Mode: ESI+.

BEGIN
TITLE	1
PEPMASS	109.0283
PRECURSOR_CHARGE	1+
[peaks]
53.0389 50.3 = C4H5+ loss of C2O2, 55.0182 4.6 = C3H3O+ loss of C3H2O, 67.0544 12.1, 72.9371 21.4, 79.0543 1.5
81.0335 100.0 = C5H5O+ loss of CO, 81.0699 5.0, 82.0479 4.5, 90.9033 9.7, 90.9476 15.8
109.0284 82.3 = C6H5O2+ (precursor)
END
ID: Ion formula C6H5O2+; adduct and structure open. It comes off at 2.3 min.
Candidates, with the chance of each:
  5-Hydroxymethyl-2-furancarboxaldehyde, O=Cc1ccc(CO)o1 as [M+H-H2O]+ 9%
  pyrylium-3-carbaldehyde, O=Cc1ccc[o+]c1 as [M]+ 4%
  1,4-benzoquinone, O=C1C=CC(=O)C=C1 as [M+H]+ 4%
  4-oxohexa-2,5-dienoic acid, C=CC(=O)C=CC(=O)O as [M+H-H2O]+ 4%
  none of these 79%

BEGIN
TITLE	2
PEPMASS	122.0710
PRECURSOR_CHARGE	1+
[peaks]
58.0655 1.5, 62.9293 6.2, 79.0543 7.4, 91.0938 1.0, 95.0604 94.5 = C5H7N2+ loss of HCN
105.0336 9.5, 122.0716 100.0 = C6H8N3+ (precursor)
END
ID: Ion formula C6H8N3+; adduct and structure open. It comes off at 2.5 min.

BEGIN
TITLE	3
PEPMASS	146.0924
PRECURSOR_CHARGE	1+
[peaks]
60.0559 12.4, 69.0334 1.0 = C4H5O+ loss of CH7N3O, 72.0808 1.2, 86.0600 28.2 = C4H8NO+ loss of CH4N2O, 86.0963 0.7
87.0441 44.7 = C4H7O2+ from *CCCC(=O)O, 101.0598 0.5, 104.0706 16.1 = C4H10NO2+ loss of CH2N2, 111.0553 5.3 = C5H7N2O+ loss of H2O + NH3, 128.0818 10.7 = C5H10N3O+ loss of H2O
129.0658 3.4 = C5H9N2O2+ loss of NH3, 146.0924 100.0 = C5H12N3O2+ (precursor)
END
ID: Putatively 4-guanidinobutanoic acid (C5H11N3O2, [M+H]+): NC(N)=NCCCC(=O)O. (Organic acids and derivatives > Carboxylic acids and derivatives). It comes off at 2.6 min.

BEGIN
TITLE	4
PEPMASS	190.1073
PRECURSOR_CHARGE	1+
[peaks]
55.9348 1.6, 58.0650 1.4, 72.9371 1.6, 84.0808 1.2, 85.0840 1.6
90.9476 2.5, 108.9583 1.0, 118.0862 74.2 = C5H12NO2+ loss of C3H4O2, 126.0551 1.0, 126.0913 2.3
127.0948 10.3, 144.1021 3.6 = C7H14NO2+ loss of CH2O2, 144.1211 0.8, 149.9610 1.2, 161.9721 1.1
190.1074 100.0 = C8H16NO4+ (precursor)
END
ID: Ion formula C8H16NO4+; adduct and structure open. It comes off at 2.6 min.

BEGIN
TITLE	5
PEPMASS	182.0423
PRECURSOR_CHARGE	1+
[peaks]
55.9347 2.5, 56.0498 100.0 = C3H6N+, 91.1068 2.4, 92.0790 2.9, 104.0265 3.1
108.0443 3.4, 122.0212 63.0 = C4H5NNaO2+ loss of C2H4O2, 136.0428 53.6, 164.0585 18.4, 166.9171 2.6
168.9812 2.7, 182.0433 88.0 = C6H9NNaO4+ (precursor)
END
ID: Ion formula C6H9NNaO4+; adduct and structure open. This ion alone may not settle the call. It comes off at 2.6 min.

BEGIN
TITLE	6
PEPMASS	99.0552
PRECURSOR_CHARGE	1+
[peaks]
53.0390 4.8, 54.0342 5.9 = C3H4N+ loss of CH3NO, 55.0182 3.4 = C3H3O+ loss of CH4N2, 55.0546 1.2, 56.9650 0.9
57.0338 1.3 = C3H5O+ loss of CH2N2, 57.9351 2.1, 69.0336 5.1, 71.0493 3.8, 71.0604 29.6 = C3H7N2+ loss of CO
72.0445 1.5 = C3H6NO+ loss of HCN, 81.0335 2.7, 81.0699 1.8, 82.0287 14.2 = C4H4NO+ loss of NH3, 82.0651 1.8
97.0076 4.1, 99.0552 100.0 = C4H7N2O+ (precursor)
END
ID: Ion formula C4H7N2O+; adduct and structure open. It comes off at 2.5 min.

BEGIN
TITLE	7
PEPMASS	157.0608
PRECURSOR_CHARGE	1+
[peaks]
53.9395 2.8, 69.0699 4.3 = C5H9+ loss of CN2O3, 84.0444 100.0 = C4H6NO+ loss of C2H3NO2, 90.9477 3.7, 101.0710 15.2 = C4H9N2O+ loss of C2O2
111.0552 22.7 = C5H7N2O+ loss of CH2O2, 116.9663 4.5, 123.8306 3.3, 129.0660 9.1 = C5H9N2O2+ loss of CO, 139.0501 7.9 = C6H7N2O2+ loss of H2O
157.0609 25.9 = C6H9N2O3+ (precursor)
END
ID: Ion formula C6H9N2O3+; adduct and structure open. It comes off at 2.3 min.

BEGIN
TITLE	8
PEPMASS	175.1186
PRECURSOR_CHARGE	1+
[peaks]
51.9954 2.1, 60.0559 49.2, 61.9794 2.7, 70.0652 50.9 = C4H8N+, 72.0807 3.2 = C4H10N+
76.9899 3.9, 84.0443 15.7, 84.0806 2.0, 84.9595 3.3, 88.0216 1.7
100.9909 1.8, 112.0390 2.5, 112.0755 3.0, 112.0868 4.7 = C5H10N3+ loss of CH5NO2, 114.1027 1.7 = C5H12N3+ loss of CH3NO2
115.0583 1.9, 115.0866 2.5 = C5H11N2O+ loss of CH4N2O, 116.0706 51.9 = C5H10NO2+ from *CCCC(N)C(=O)O, 119.0017 1.2, 130.0321 2.1
130.0498 8.9, 130.0974 20.1 = C5H12N3O+ loss of CH3NO, 131.9958 10.5, 132.9584 1.8, 146.9953 1.6
157.1085 2.5 = C6H13N4O+ loss of H2O, 158.0445 4.9, 158.0922 19.8 = C6H12N3O2+ loss of NH3, 165.0065 1.3, 175.1190 100.0 = C6H15N4O2+ (precursor)
END
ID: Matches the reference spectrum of Arginine. Formula C6H14N4O2, ion [M+H]+, structure N=C(N)NCCCC(N)C(=O)O. Regioisomers cannot be ruled out by MS2. It comes off at 2.4 min.

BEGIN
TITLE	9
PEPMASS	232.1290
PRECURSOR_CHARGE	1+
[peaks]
55.0546 4.5 = C4H7+, 70.9703 3.3, 72.0808 100.0 = C4H10N+, 87.0553 4.8 = C3H7N2O+, 133.0608 95.8 = C4H9N2O3+ loss of C5H9NO
155.0789 9.7, 163.9762 3.5, 174.1279 9.8, 213.9226 4.4, 215.1026 11.5 = C9H15N2O4+ loss of NH3
232.1313 8.9 = C9H18N3O4+ (precursor)
END
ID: Likely formula C9H17N3O4 ([M+H]+, ion C9H18N3O4+). Class: Carboxylic acids and derivatives. It comes off at 2.4 min.
Candidates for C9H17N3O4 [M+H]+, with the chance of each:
  H-Val-Asn-OH, CC(C)C(N)C(=O)NC(CC(N)=O)C(=O)O 48%
  none of these 52%

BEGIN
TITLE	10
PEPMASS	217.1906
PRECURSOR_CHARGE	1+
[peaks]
73.0284 94.1 = C3H5O2+, 158.1175 54.7 = C8H16NO2+ loss of C3H9N, 217.1909 100.0 = C11H25N2O2+ (precursor)
END
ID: Ion formula C11H25N2O2+; adduct and structure open. It comes off at 2.4 min.
Candidates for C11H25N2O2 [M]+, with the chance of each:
  CCC(C)C(N)C(=O)OCC[N+](C)(C)C (in silico) 7%
  CC(C)CC(N)C(=O)OCC[N+](C)(C)C (in silico) 6%
  none of these 87%

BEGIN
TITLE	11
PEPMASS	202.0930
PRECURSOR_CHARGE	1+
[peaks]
99.0553 100.0 = C4H7N2O+, 116.0819 5.8 = C4H10N3O+ loss of C2H2N2O2, 118.9882 2.6, 133.1300 2.7, 142.0611 21.7 = C5H8N3O2+ loss of CH4N2O
159.0878 17.2 = C5H11N4O2+ loss of HNCO, 174.0916 4.6, 182.1630 2.5, 183.9554 5.0, 185.0674 4.6 = C6H9N4O3+ loss of NH3
200.0212 2.7, 202.0933 4.9 = C6H12N5O3+ (precursor)
END
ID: Ion formula C6H12N5O3+; adduct and structure open. It comes off at 2.5 min.
Candidates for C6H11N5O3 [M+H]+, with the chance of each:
  (5-amino-1-methyl-2,6-dioxo-1,3-diazinan-4-yl)urea, CN1C(=O)NC(NC(N)=O)C(N)C1=O 10%
  [N-]=[N+]=CC(=O)NCC(=O)NNCCO 3%
  none of these 87%

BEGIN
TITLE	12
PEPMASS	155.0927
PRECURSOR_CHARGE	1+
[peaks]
68.0496 6.0 = C4H6N+ loss of C2H5N3O, 72.9370 1.3, 85.0760 100.0 = C4H9N2+ loss of C2H2N2O, 86.0600 4.3 = C4H8NO+ loss of C2H3N3, 110.0713 79.0 = C5H8N3+ loss of CH3NO
113.0709 26.1 = C5H9N2O+ loss of CH2N2, 127.0978 57.1 = C5H11N4+ loss of CO, 138.0661 1.3, 155.0927 8.5 = C6H11N4O+ (precursor)
END
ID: Likely formula C6H10N4O ([M+H]+, ion C6H11N4O+). It comes off at 2.6 min.

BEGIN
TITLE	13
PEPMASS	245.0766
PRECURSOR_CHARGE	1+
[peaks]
55.0183 1.4 = C3H3O+, 70.0652 17.1, 72.0808 8.3, 73.0840 4.7, 82.0286 1.3 = C4H4NO+
84.0444 2.4 = C4H6NO+, 85.0283 1.5 = C4H5O2+, 100.0394 2.4 = C4H6NO2+, 112.0394 1.1 = C5H6NO2+, 116.0707 1.9
120.0444 4.2 = C7H6NO+, 125.0346 62.7 = C5H5N2O2+, 138.0552 1.1 = C7H8NO2+, 139.0498 5.0 = C6H7N2O2+, 148.0392 6.2 = C8H6NO2+ loss of CH7NO4
148.0605 1.3, 151.0498 2.1 = C7H7N2O2+ loss of C2H6O4, 153.0658 1.9 = C7H9N2O2+ loss of C2H4O4, 155.0451 51.1 = C6H7N2O3+ loss of C3H6O3, 163.0502 9.8 = C8H7N2O2+ loss of CH6O4
166.0502 7.6 = C8H8NO3+ loss of CH5NO3, 167.0452 19.5 = C7H7N2O3+ loss of C2H6O3, 174.1407 1.3, 179.0451 34.8 = C8H7N2O3+ loss of CH6O3, 181.0606 4.6 = C8H9N2O3+ loss of CH2O2 + H2O
187.1447 1.6, 191.0451 75.0 = C9H7N2O3+ loss of 3 H2O, 202.1191 1.5, 209.0556 100.0 = C9H9N2O4+ loss of 2 H2O, 227.0659 1.8 = C9H11N2O5+ loss of H2O
245.0768 16.3 = C9H13N2O6+ (precursor)
END
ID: Neutral formula C9H12N2O6 ([M+H]+); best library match Pseudouridine, SMILES OCC1OC(c2cnc(O)nc2O)C(O)C1O. Stereochemistry is not determined. Compound class: Nucleosides, nucleotides, and analogues / Nucleoside and nucleotide analogues. It comes off at 2.6 min.

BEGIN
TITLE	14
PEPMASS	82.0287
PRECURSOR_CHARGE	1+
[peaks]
54.0342 14.1 = C3H4N+ loss of CO, 55.0182 91.0 = C3H3O+ loss of HCN, 73.0284 3.4, 80.0576 1.4, 82.0288 100.0 = C4H4NO+ (precursor)
END
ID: Ion formula C4H4NO+; adduct and structure open. It comes off at 2.6 min.

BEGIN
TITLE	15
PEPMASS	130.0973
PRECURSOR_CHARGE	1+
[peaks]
55.9349 1.9, 56.0498 6.3 = C3H6N+ loss of C2H6N2O, 56.9351 1.6, 57.0340 1.4, 57.0451 1.8
60.0559 26.0, 63.9951 1.1, 68.0496 5.5 = C4H6N+ loss of CH6N2O, 70.0652 100.0 = C4H8N+ loss of CH4N2O, 70.9419 4.5
71.0492 44.3 = C4H7O+ loss of CH5N3, 72.9371 4.7, 74.0237 1.3, 84.0444 66.3 = C4H6NO+ loss of CH6N2, 84.0808 49.6
85.0283 2.2, 86.0059 2.1, 88.0756 6.4 = C4H10NO+ loss of CH2N2, 88.9088 1.0, 88.9524 2.6
90.9478 3.3, 102.0549 2.7, 102.0660 1.3, 111.9682 2.8, 112.0752 1.6
112.0869 3.7, 130.0975 53.6 = C5H12N3O+ (precursor)
END
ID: Ion formula C5H12N3O+; adduct and structure open. May be an in-source fragment. It comes off at 2.5 min.

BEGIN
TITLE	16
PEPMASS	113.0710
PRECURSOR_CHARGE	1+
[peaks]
55.0545 1.8, 57.0338 7.2 = C3H5O+ loss of C2H4N2, 67.0180 7.1 = C4H3O+ loss of CH6N2, 67.0543 5.7, 68.0495 14.6 = C4H6N+ loss of CH3NO
69.0337 4.1 = C4H5O+ loss of CH4N2, 69.0448 2.6, 70.0289 26.6 = C3H4NO+ loss of C2H5N, 70.0652 4.8 = C4H8N+ loss of HNCO, 71.0491 3.6
71.9403 2.7, 72.9371 3.3, 85.0281 3.2, 85.0760 100.0 = C4H9N2+ loss of CO, 86.0600 43.9 = C4H8NO+ loss of HCN
95.0119 9.1, 95.0241 1.8, 95.0492 3.8, 96.0081 16.5, 113.0709 98.2 = C5H9N2O+ (precursor)
END
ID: Ion formula C5H9N2O+; adduct and structure open. It comes off at 2.6 min.

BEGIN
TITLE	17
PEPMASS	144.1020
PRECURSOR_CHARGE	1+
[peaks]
55.9347 1.4, 58.0654 1.4, 59.0732 1.6, 60.0447 2.2, 60.0811 2.7 = C3H10N+ loss of C4H4O2
70.0652 1.6, 81.0699 0.7, 84.0445 1.0, 84.0807 4.4 = C5H10N+ loss of C2H4O2, 85.0284 3.6 = C4H5O2+ loss of C3H9N
85.0648 2.2, 90.9478 0.7, 98.0601 4.3 = C5H8NO+ loss of C2H6O, 98.0964 64.7 = C6H12N+ loss of CH2O2, 102.0547 0.7
109.0649 0.7, 126.0549 1.4, 126.0912 1.2, 144.1019 100.0 = C7H14NO2+ (precursor)
END
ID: Ion formula C7H14NO2+; adduct and structure open. It comes off at 2.6 min.

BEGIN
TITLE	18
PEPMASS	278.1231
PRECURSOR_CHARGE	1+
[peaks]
50.0220 2.7, 78.9498 3.0, 116.0705 8.9 = C5H10NO2+, 128.0709 11.0 = C6H10NO2+, 151.0044 3.3
231.9776 3.6, 232.1175 11.6 = C10H18NO5+ loss of CH2O2, 242.1022 25.7 = C11H16NO5+ loss of 2 H2O, 260.1129 100.0 = C11H18NO6+ loss of H2O, 260.1407 3.9
272.9709 3.5, 278.1244 6.1 = C11H20NO7+ (precursor)
END
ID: Likely formula C11H19NO7 ([M+H]+, ion C11H20NO7+). It comes off at 2.5 min.
Candidates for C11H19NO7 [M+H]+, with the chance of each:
  N-(1-Deoxy-1-fructosyl)proline, O=C(O)C1CCCN1CC1(O)OC(CO)C(O)C1O 27%
  O=C(O)C1CCCN1CC1(O)OCC(O)C(O)C1O 16%
  O=C(OCC1OC(O)C(O)C(O)C1O)C1CCCN1 4%
  O=CC(O)C(O)C(O)C(O)CN1CCCC1C(=O)O (in silico) 4%
  none of these 49%

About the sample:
Organism or sample type: Homo sapiens
Sample: material: serum (reference material SRM 971); method: LC-MS/MS positive, data-dependent MS2 setting IE1
Data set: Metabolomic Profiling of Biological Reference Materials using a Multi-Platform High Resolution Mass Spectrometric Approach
Keywords: Metabolomics, Biofluid
MassIVE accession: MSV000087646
